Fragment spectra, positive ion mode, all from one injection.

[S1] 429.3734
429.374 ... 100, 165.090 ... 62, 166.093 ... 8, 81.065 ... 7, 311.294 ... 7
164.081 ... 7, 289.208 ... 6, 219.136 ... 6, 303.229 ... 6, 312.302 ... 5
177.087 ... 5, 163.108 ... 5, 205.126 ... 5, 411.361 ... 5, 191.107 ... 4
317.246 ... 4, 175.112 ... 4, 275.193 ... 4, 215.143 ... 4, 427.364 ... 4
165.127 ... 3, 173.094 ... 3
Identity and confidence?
The ion is C29H49O2+. (p = 0.98). Eluted at 7.0 min.
Peak formulas, by exact mass: 165.090 = C10H13O2+; 165.127 = C11H17O+; 173.094 = C12H13O+; 175.112 = C12H15O+; 191.107 = C12H15O2+; 215.143 = C15H19O+; 219.136 = C14H19O2+; 303.229 = C20H31O2+; 311.294 = C20H39O2+; 317.246 = C21H33O2+; 411.361 = C29H47O+ (loss of H2O); 429.374 = precursor

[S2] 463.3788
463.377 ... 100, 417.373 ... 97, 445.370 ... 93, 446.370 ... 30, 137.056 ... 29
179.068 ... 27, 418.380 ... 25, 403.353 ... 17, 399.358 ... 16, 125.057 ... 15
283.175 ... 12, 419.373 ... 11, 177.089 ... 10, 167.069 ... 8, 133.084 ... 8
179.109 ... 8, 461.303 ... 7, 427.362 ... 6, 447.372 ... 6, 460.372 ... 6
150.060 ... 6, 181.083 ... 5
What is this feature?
The ion is C29H51O4+. (p = 0.94). Eluted at 6.4 min.
Peak formulas, by exact mass: 167.069 = C9H11O3+; 177.089 = C11H13O2+; 179.068 = C10H11O3+; 399.358 = C28H47O+ (loss of CH2O2 + H2O); 403.353 = C27H47O2+ (loss of C2H4O2); 417.373 = C28H49O2+ (loss of CH2O2); 445.370 = C29H49O3+ (loss of H2O); 463.377 = precursor

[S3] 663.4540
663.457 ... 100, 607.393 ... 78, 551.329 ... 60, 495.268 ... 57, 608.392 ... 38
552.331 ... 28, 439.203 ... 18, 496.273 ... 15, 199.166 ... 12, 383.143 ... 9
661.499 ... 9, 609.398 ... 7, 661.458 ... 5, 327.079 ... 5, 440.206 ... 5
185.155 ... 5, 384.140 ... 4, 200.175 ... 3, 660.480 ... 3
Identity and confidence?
[M+H]+ of Tris(2,4-di-tert-butylphenyl)phosphate (C42H63O4P); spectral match. CC(C)(C)c1ccc(OP(=O)(Oc2ccc(C(C)(C)C)cc2C(C)(C)C)Oc2ccc(C(C)(C)C)cc2C(C)(C)C)c(C(C)(C)C)c1 Stereochemistry is not determined. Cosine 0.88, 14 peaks. Eluted at 6.4 min.
Peak formulas, by exact mass: 383.143 = C22H24O4P+; 439.203 = C26H32O4P+; 495.268 = C30H40O4P+; 551.329 = C34H48O4P+; 607.393 = C38H56O4P+ (loss of C4H8); 663.457 = precursor

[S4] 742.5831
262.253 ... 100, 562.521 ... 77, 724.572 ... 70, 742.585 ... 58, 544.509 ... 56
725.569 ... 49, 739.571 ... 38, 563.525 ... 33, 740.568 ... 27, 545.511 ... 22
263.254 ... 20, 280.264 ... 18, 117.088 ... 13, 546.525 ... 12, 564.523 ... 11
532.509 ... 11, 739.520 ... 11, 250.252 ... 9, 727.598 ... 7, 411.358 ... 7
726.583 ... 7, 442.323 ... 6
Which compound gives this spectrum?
C42H80NO9+; most likely C42H79NO9 as [M+H]+. No structure assigned. Class: Sphingolipids. (p = 0.96). Eluted at 6.5 min.
Peak formulas, by exact mass: 250.252 = C17H32N+; 262.253 = C18H32N+; 280.264 = C18H34NO+; 532.509 = C35H66NO2+; 544.509 = C36H66NO2+; 546.525 = C36H68NO2+; 562.521 = C36H68NO3+; 724.572 = C42H78NO8+ (loss of H2O); 742.585 = precursor

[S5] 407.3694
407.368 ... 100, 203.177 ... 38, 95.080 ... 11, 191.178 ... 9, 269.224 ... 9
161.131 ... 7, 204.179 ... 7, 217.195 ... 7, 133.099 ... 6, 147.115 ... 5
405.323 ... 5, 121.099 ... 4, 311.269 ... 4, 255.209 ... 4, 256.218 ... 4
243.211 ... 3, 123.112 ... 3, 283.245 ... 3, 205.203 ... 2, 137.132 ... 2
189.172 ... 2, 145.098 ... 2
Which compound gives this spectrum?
The ion is C30H47+. (p = 0.99). Eluted at 6.4 min.
Peak formulas, by exact mass: 137.132 = C10H17+; 147.115 = C11H15+; 161.131 = C12H17+; 191.178 = C14H23+; 203.177 = C15H23+; 217.195 = C16H25+; 243.211 = C18H27+; 255.209 = C19H27+; 269.224 = C20H29+; 311.269 = C23H35+ (loss of C7H12); 407.368 = precursor

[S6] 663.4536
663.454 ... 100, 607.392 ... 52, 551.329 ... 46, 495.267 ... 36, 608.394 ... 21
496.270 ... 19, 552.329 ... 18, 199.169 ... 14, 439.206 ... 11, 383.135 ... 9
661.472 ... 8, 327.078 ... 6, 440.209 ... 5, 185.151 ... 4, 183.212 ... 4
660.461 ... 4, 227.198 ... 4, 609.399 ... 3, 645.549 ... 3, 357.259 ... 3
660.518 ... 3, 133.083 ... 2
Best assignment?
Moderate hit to Tris(2,4-di-tert-butylphenyl)phosphate, CC(C)(C)c1ccc(OP(=O)(Oc2ccc(C(C)(C)C)cc2C(C)(C)C)Oc2ccc(C(C)(C)C)cc2C(C)(C)C)c(C(C)(C)C)c1; C42H63O4P as [M+H]+. The formula is firmer than the structure. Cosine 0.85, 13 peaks. Eluted at 6.4 min.
Peak formulas, by exact mass: 439.206 = C26H32O4P+; 495.267 = C30H40O4P+; 551.329 = C34H48O4P+; 607.392 = C38H56O4P+ (loss of C4H8); 663.454 = precursor

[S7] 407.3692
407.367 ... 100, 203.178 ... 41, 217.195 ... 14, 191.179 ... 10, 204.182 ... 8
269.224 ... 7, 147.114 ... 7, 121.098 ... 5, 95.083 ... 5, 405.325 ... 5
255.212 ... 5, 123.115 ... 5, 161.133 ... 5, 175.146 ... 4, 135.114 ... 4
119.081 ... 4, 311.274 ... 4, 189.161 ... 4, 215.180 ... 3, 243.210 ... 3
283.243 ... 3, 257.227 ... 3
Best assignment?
The ion is C30H47+. (p = 0.99). Eluted at 6.4 min.
Peak formulas, by exact mass: 123.115 = C9H15+; 161.133 = C12H17+; 175.146 = C13H19+; 189.161 = C14H21+; 191.179 = C14H23+; 203.178 = C15H23+; 215.180 = C16H23+; 217.195 = C16H25+; 243.210 = C18H27+; 255.212 = C19H27+; 257.227 = C19H29+; 269.224 = C20H29+; 283.243 = C21H31+; 311.274 = C23H35+ (loss of C7H12); 407.367 = precursor

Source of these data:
Source: Homo sapiens
MS platform: maXis
Study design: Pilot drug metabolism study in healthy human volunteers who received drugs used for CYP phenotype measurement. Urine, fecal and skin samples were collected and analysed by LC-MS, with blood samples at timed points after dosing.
Clinical group: healthy
Material: skin
Title: DrugMetabolism
